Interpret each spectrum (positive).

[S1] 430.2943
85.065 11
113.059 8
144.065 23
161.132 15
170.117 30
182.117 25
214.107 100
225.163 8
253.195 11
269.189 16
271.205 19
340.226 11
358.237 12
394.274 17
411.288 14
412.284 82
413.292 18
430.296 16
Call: Level 3: C26H39NO4 | [M+H]+ | CCC(C)c1c(O)c(C(=O)C2C3C(C)CC(C)CC3C=CC2C2(C)OC2C)c(O)n1C or isomer. RT = 372 s.
Peak assignments: 430.296 C26H40NO4+ (precursor); 412.284 C26H38NO3+; 394.274 C26H36NO2+; 358.237 C22H32NO3+; 340.226 C22H30NO2+; 225.163 C17H21+; 214.107 C10H16NO4+; 182.117 C10H16NO2+; 170.117 C9H16NO2+; 161.132 C12H17+

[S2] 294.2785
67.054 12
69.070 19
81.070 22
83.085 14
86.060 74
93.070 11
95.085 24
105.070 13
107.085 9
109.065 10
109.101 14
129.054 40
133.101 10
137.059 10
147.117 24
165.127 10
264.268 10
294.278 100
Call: Ion formula C19H36NO+; adduct and structure open. RT = 366 s.
Peak assignments: 294.278 C19H36NO+ (precursor); 264.268 C18H34N+; 165.127 C11H17O+; 147.117 C11H15+; 133.101 C10H13+; 109.101 C8H13+; 109.065 C7H9O+; 107.085 C8H11+; 105.070 C8H9+; 95.085 C7H11+; 93.070 C7H9+; 86.060 C4H8NO+; 83.085 C6H11+; 81.070 C6H9+; 69.070 C5H9+; 67.054 C5H7+

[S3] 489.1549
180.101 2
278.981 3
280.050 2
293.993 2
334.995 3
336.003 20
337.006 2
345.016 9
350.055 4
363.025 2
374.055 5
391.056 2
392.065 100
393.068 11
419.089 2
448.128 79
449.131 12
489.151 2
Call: Unknown. RT = 375 s

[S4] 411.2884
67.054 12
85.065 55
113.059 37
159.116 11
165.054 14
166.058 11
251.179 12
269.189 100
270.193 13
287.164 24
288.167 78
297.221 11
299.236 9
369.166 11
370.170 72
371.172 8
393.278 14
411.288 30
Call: Ion formula C27H39O3+; adduct and structure open. Class: Steroids and steroid derivatives. RT = 368 s.
Peak assignments: 411.288 C27H39O3+ (precursor); 393.278 C27H37O2+; 299.236 C21H31O+; 297.221 C21H29O+; 287.164 C18H23O3+; 269.189 C19H25O+; 251.179 C19H23+; 165.054 C9H9O3+; 159.116 C12H15+; 113.059 C6H9O2+; 85.065 C5H9O+; 67.054 C5H7+

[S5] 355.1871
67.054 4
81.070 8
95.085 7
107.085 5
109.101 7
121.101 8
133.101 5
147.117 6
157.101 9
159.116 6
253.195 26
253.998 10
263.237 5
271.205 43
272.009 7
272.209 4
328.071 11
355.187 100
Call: Ion C20H28NaO4+, likely [M+Na]+ of C20H28O4; structure open. RT = 377 s.
Peak assignments: 355.187 C20H28NaO4+ (precursor); 271.205 C19H27O+; 253.195 C19H25+; 159.116 C12H15+; 157.101 C12H13+; 147.117 C11H15+; 133.101 C10H13+; 121.101 C9H13+; 109.101 C8H13+; 107.085 C8H11+; 95.085 C7H11+; 81.070 C6H9+; 67.054 C5H7+

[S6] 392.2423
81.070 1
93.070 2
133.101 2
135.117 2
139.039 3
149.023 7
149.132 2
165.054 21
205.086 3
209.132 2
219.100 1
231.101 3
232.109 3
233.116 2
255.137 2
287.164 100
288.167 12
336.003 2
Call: Ion C22H34NO5+, likely [M+NH4]+ of C22H30O5; structure open. RT = 369 s.
Peak assignments: 287.164 C18H23O3+; 165.054 C9H9O3+; 149.023 C8H5O3+

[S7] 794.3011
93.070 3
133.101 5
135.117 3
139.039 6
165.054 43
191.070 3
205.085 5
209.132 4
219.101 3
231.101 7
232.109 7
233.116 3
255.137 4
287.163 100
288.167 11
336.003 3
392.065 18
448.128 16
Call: Unassigned. RT = 370 s

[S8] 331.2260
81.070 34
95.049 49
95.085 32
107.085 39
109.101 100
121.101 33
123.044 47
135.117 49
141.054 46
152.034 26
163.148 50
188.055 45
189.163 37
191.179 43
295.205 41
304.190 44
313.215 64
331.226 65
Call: Ion formula C21H31O3+; adduct and structure open. Class: Prenol lipids. RT = 376 s.
Peak assignments: 331.226 C21H31O3+ (precursor); 313.215 C21H29O2+; 295.205 C21H27O+; 191.179 C14H23+; 189.163 C14H21+; 163.148 C12H19+; 141.054 C7H9O3+; 135.117 C10H15+; 123.044 C7H7O2+; 121.101 C9H13+; 109.101 C8H13+; 107.085 C8H11+; 95.085 C7H11+; 95.049 C6H7O+; 81.070 C6H9+

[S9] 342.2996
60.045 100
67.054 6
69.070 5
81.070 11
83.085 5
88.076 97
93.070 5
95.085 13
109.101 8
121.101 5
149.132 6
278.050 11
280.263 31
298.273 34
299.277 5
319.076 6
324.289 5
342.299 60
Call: Tentative composition C20H40NO3+. RT = 367 s.
Peak assignments: 342.299 C20H40NO3+ (precursor); 324.289 C20H38NO2+; 298.273 C18H36NO2+; 280.263 C18H34NO+; 149.132 C11H17+; 121.101 C9H13+; 109.101 C8H13+; 95.085 C7H11+; 93.070 C7H9+; 88.076 C4H10NO+; 83.085 C6H11+; 81.070 C6H9+; 69.070 C5H9+; 67.054 C5H7+; 60.045 C2H6NO+

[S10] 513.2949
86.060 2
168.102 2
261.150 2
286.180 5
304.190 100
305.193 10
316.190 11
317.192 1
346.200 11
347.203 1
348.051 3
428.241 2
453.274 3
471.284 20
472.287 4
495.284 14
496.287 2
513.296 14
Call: Ion formula C29H41N2O6+; adduct and structure open. RT = 365 s.
Peak assignments: 513.296 C29H41N2O6+ (precursor); 495.284 C29H39N2O5+; 471.284 C27H39N2O5+; 346.200 C20H28NO4+; 316.190 C19H26NO3+; 304.190 C18H26NO3+; 286.180 C18H24NO2+

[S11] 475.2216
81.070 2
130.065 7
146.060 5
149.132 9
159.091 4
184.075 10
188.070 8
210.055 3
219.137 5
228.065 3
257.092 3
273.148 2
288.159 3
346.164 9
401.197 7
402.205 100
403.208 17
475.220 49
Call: Ion C28H31N2O5+, likely [M+H]+ of C28H30N2O5; structure open. RT = 369 s.
Peak assignments: 475.220 C28H31N2O5+ (precursor); 402.205 C26H28NO3+; 346.164 C19H24NO5+; 219.137 C14H19O2+; 188.070 C11H10NO2+; 184.075 C12H10NO+; 149.132 C11H17+; 146.060 C9H8NO+; 130.065 C9H8N+

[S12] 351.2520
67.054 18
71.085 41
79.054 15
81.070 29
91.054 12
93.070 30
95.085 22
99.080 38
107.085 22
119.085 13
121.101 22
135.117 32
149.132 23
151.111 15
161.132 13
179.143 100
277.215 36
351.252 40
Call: Ion formula C21H35O4+; adduct and structure open. RT = 371 s.
Peak assignments: 351.252 C21H35O4+ (precursor); 277.215 C18H29O2+; 179.143 C12H19O+; 161.132 C12H17+; 151.111 C10H15O+; 149.132 C11H17+; 135.117 C10H15+; 121.101 C9H13+; 119.085 C9H11+; 107.085 C8H11+; 99.080 C6H11O+; 95.085 C7H11+; 93.070 C7H9+; 91.054 C7H7+; 81.070 C6H9+; 79.054 C6H7+; 71.085 C5H11+; 67.054 C5H7+

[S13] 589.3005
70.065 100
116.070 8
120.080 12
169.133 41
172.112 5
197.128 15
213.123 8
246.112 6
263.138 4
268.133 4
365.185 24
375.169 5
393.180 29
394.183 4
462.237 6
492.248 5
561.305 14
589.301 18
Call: Ion C33H41N4O6+, likely [M+H]+ of C33H40N4O6; structure open. Class: Peptidomimetics. RT = 370 s.
Peak assignments: 589.301 C33H41N4O6+ (precursor); 561.305 C32H41N4O5+; 492.248 C28H34N3O5+; 462.237 C27H32N3O4+; 393.180 C23H25N2O4+; 375.169 C23H23N2O3+; 365.185 C22H25N2O3+; 268.133 C17H18NO2+; 263.138 C14H19N2O3+; 246.112 C14H16NO3+; 213.123 C10H17N2O3+; 197.128 C10H17N2O2+; 172.112 C12H14N+; 169.133 C9H17N2O+; 120.080 C8H10N+; 116.070 C5H10NO2+; 70.065 C4H8N+
Possible structures for C33H40N4O6 [M+H]+ (probability): CC(C)C1NC(=O)C2CCCN2C(=O)C(Cc2ccccc2)NC(=O)C(Cc2ccccc2)OC(=O)C2CCCN2C1=O (in silico), p=0.21; not listed, p=0.79

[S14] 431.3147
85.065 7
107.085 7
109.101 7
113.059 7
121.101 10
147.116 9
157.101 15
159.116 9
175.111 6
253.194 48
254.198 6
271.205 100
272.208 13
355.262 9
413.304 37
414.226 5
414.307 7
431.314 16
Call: Ion formula C27H43O4+; adduct and structure open. Class: Steroids and steroid derivatives. RT = 376 s.
Peak assignments: 431.314 C27H43O4+ (precursor); 413.304 C27H41O3+; 355.262 C24H35O2+; 271.205 C19H27O+; 253.194 C19H25+; 175.111 C12H15O+; 159.116 C12H15+; 157.101 C12H13+; 147.116 C11H15+; 121.101 C9H13+; 113.059 C6H9O2+; 109.101 C8H13+; 107.085 C8H11+; 85.065 C5H9O+

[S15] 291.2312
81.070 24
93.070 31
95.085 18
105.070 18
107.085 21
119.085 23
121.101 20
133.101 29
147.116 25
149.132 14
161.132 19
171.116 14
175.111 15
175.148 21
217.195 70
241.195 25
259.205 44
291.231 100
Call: Ion formula C19H31O2+; adduct and structure open. RT = 366 s.
Peak assignments: 291.231 C19H31O2+ (precursor); 259.205 C18H27O+; 241.195 C18H25+; 217.195 C16H25+; 175.148 C13H19+; 175.111 C12H15O+; 161.132 C12H17+; 149.132 C11H17+; 147.116 C11H15+; 133.101 C10H13+; 121.101 C9H13+; 119.085 C9H11+; 107.085 C8H11+; 105.070 C8H9+; 95.085 C7H11+; 93.070 C7H9+; 81.070 C6H9+

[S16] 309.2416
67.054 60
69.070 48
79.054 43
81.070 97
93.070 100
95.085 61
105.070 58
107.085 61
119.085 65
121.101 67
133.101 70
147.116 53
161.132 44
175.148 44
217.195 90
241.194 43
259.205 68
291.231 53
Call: Ion formula C19H33O3+; adduct and structure open. RT = 366 s.
Peak assignments: 291.231 C19H31O2+; 259.205 C18H27O+; 241.194 C18H25+; 217.195 C16H25+; 175.148 C13H19+; 161.132 C12H17+; 147.116 C11H15+; 133.101 C10H13+; 121.101 C9H13+; 119.085 C9H11+; 107.085 C8H11+; 105.070 C8H9+; 95.085 C7H11+; 93.070 C7H9+; 81.070 C6H9+; 79.054 C6H7+; 69.070 C5H9+; 67.054 C5H7+

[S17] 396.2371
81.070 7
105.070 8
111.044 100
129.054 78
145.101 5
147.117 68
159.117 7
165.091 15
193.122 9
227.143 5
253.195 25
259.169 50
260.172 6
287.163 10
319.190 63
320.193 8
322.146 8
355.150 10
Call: Ion C21H34NO6+, likely [M+NH4]+ of C21H30O6; structure open. RT = 367 s.
Peak assignments: 319.190 C19H27O4+; 287.163 C18H23O3+; 259.169 C17H23O2+; 253.195 C19H25+; 193.122 C12H17O2+; 165.091 C10H13O2+; 159.117 C12H15+; 147.117 C11H15+; 145.101 C11H13+; 129.054 C6H9O3+; 111.044 C6H7O2+; 105.070 C8H9+; 81.070 C6H9+

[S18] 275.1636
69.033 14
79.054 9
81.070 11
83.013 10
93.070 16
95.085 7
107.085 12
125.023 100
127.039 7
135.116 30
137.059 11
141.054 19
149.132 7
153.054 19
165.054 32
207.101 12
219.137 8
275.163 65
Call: Ion formula C17H23O3+; adduct and structure open. RT = 374 s.
Peak assignments: 275.163 C17H23O3+ (precursor); 219.137 C14H19O2+; 207.101 C12H15O3+; 165.054 C9H9O3+; 153.054 C8H9O3+; 149.132 C11H17+; 141.054 C7H9O3+; 137.059 C8H9O2+; 135.116 C10H15+; 127.039 C6H7O3+; 125.023 C6H5O3+; 107.085 C8H11+; 95.085 C7H11+; 93.070 C7H9+; 83.013 C4H3O2+; 81.070 C6H9+; 79.054 C6H7+; 69.033 C4H5O+

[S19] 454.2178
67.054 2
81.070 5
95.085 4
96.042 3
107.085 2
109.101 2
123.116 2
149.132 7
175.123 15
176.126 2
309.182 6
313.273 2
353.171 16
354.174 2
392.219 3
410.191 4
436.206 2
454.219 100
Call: Ion C24H33NNaO6+, likely [M+Na]+ of C24H33NO6; structure open. RT = 375 s.
Peak assignments: 454.219 C24H33NNaO6+ (precursor); 392.219 C23H31NNaO3+; 353.171 C20H26NaO4+; 309.182 C19H26NaO2+; 149.132 C11H17+; 123.116 C9H15+; 109.101 C8H13+; 107.085 C8H11+; 96.042 C3H7NNaO+; 95.085 C7H11+; 81.070 C6H9+; 67.054 C5H7+

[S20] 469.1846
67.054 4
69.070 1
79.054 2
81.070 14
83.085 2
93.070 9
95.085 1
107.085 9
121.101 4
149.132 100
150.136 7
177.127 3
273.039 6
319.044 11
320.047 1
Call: Level 4: C26H29O8+. RT = 367 s.
Peak assignments: 319.044 C15H11O8+; 273.039 C14H9O6+; 149.132 C11H17+; 121.101 C9H13+; 107.085 C8H11+; 93.070 C7H9+; 81.070 C6H9+

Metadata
Sample origin: Alternaria
Mass spectrometer: Q Exactive
Extract: ethyl acetate
Time: 3 weeks
Material: fungal culture extract
Method: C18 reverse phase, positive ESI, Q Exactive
Dataset: Chemical and Genetic Fungal Diversity
Keywords: LCMS, ALTERNARIA
